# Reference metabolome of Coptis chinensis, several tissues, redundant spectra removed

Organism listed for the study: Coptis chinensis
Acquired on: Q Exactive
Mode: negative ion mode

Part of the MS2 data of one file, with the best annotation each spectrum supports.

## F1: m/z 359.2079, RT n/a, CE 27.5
59.0138 <2>, 79.9574 <6>, 99.0815 <20> [C6H11O-], 115.0765 <18> [C6H11O2-], 145.0871 <100> [C7H13O3-], 181.1234 <11> [C11H17O2- (C7H14O5 lost)], 199.1343 <18> [C11H19O3- (C7H12O4 lost)], 201.1137 <5> [C10H17O4- (C8H14O3 lost)], 207.1024 <11>, 225.1133 <37> [C12H17O4- (C6H14O3 lost)], 243.1239 <29> [C12H19O5- (C6H12O2 lost)], 323.1868 <1>, 359.2097 <10> [C18H31O7- (precursor)]
Identity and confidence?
Likely formula C18H32O7 ([M-H]-, ion C18H31O7-).

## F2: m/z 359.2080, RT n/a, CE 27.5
59.0138 <12> [C2H3O2-], 79.9574 <2>, 97.0656 <3>, 115.0762 <14> [C6H11O2-], 125.0971 <100> [C8H13O-], 143.1078 <2>, 155.1077 <8> [C9H15O2-], 157.1232 <3>, 167.2005 <2>, 169.0868 <2>, 169.1235 <2>, 171.1026 <12> [C9H15O3- (C9H16O4 lost)], 179.0338 <2>, 181.1240 <9> [C11H17O2- (C7H14O5 lost)], 187.0976 <100> [C9H15O4- (C9H16O3 lost)], 197.0464 <3>, 199.1340 <14> [C11H19O3- (C7H12O4 lost)], 201.1149 <3>, 207.1031 <8>, 209.1189 <3>, 217.1086 <23> [C10H17O5- (C8H14O2 lost)], 225.1135 <31> [C12H17O4- (C6H14O3 lost)], 229.1425 <2>, 237.1497 <3>, 243.1233 <22> [C12H19O5- (C6H12O2 lost)], 287.0223 <2>, 323.1865 <10> [C18H27O5- (2 H2O lost)], 359.2092 <40> [C18H31O7- (precursor)]
Annotation?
Likely formula C18H32O7 ([M-H]-, ion C18H31O7-).

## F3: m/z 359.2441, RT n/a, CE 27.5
61.9605 <1>, 72.9929 <5> [C2HO3-], 123.0447 <2>, 153.0365 <1>, 179.0351 <7>, 197.0458 <12>, 223.2069 <100> [C15H27O- (C4H8O5 lost)], 229.1711 <1>, 241.2180 <2>, 267.1967 <89> [C16H27O3- (C3H8O3 lost)], 285.2074 <85> [C16H29O4- (C3H6O2 lost)], 359.2443 <81> [C19H35O6- (precursor)]
What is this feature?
Composition C19H35O6-; not identified further.

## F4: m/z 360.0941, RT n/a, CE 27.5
59.0138 <5> [C2H3O2-], 71.0138 <7> [C3H3O2-], 81.0346 <1>, 85.0297 <6> [C4H5O2-], 89.0246 <2>, 98.0247 <72> [C4H4NO2-], 99.0454 <1>, 108.0456 <14> [C6H6NO-], 109.9973 <1>, 113.0248 <2>, 126.0559 <1>, 152.0352 <11> [C7H6NO3-], 198.0413 <5> [C8H8NO5- (C6H10O5 lost)], 242.0674 <4> [C10H12NO6- (C4H6O4 lost)], 260.0776 <46> [C10H14NO7- (C4H4O3 lost)], 360.0943 <100> [C14H18NO10- (precursor)]
Identity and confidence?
Likely formula C14H19NO10 ([M-H]-, ion C14H18NO10-).

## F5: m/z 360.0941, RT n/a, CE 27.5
59.0139 <1>, 71.0139 <5> [C3H3O2-], 75.9823 <1>, 81.0347 <1>, 85.0296 <5> [C4H5O2-], 89.0245 <1>, 98.0247 <63> [C4H4NO2-], 99.0089 <1>, 99.0457 <1>, 108.0458 <13> [C6H6NO-], 126.0563 <1>, 134.0474 <11>, 152.0353 <9> [C7H6NO3-], 161.0456 <2>, 198.0415 <4> [C8H8NO5- (C6H10O5 lost)], 212.0572 <1>, 242.0682 <2>, 260.0777 <44> [C10H14NO7- (C4H4O3 lost)], 278.2279 <1>, 360.0948 <100> [C14H18NO10- (precursor)]
Identity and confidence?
Likely formula C14H19NO10 ([M-H]-, ion C14H18NO10-).

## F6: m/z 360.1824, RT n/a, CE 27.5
82.9381 <1>, 97.0167 <2>, 98.0249 <9> [C4H4NO2-], 123.0813 <2>, 141.0916 <1>, 151.1126 <2> [C10H15O-], 169.1230 <6> [C10H17O2- (C10H9NO3 lost)], 171.1025 <2> [C9H15O3- (C11H11NO2 lost)], 178.1234 <4> [C11H16NO- (C9H10O4 lost)], 179.1071 <2>, 195.1021 <2>, 196.1340 <7> [C11H18NO2- (C9H8O3 lost)], 204.1026 <2> [C12H14NO2- (C8H12O3 lost)], 213.1127 <6> [C11H17O4- (C9H9NO lost)], 217.0735 <4>, 222.1137 <48> [C12H16NO3- (C8H10O2 lost)], 223.0981 <2>, 223.1336 <1>, 224.1378 <2>, 240.1243 <51> [C12H18NO4- (C8H8O lost)], 244.1274 <2>, 262.1367 <2>, 264.1685 <2>, 302.1665 <1>, 342.1691 <4>, 342.2042 <4>, 355.0079 <1>, 360.1808 <100> [C20H26NO5- (precursor)]
Identity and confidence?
Best ion formula, uncertain: C20H26NO5-.

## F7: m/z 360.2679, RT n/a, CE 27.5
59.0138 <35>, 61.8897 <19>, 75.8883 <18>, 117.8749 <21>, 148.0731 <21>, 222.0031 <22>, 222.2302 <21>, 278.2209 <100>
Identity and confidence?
No confident match or formula.

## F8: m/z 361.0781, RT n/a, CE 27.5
85.0295 <3>, 125.0244 <22> [C6H5O3-], 169.0143 <60> [C7H5O5- (C7H12O6 lost)], 191.0563 <100> [C7H11O6- (C7H6O5 lost)]
What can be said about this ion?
Composition C14H17O11-; not identified further.
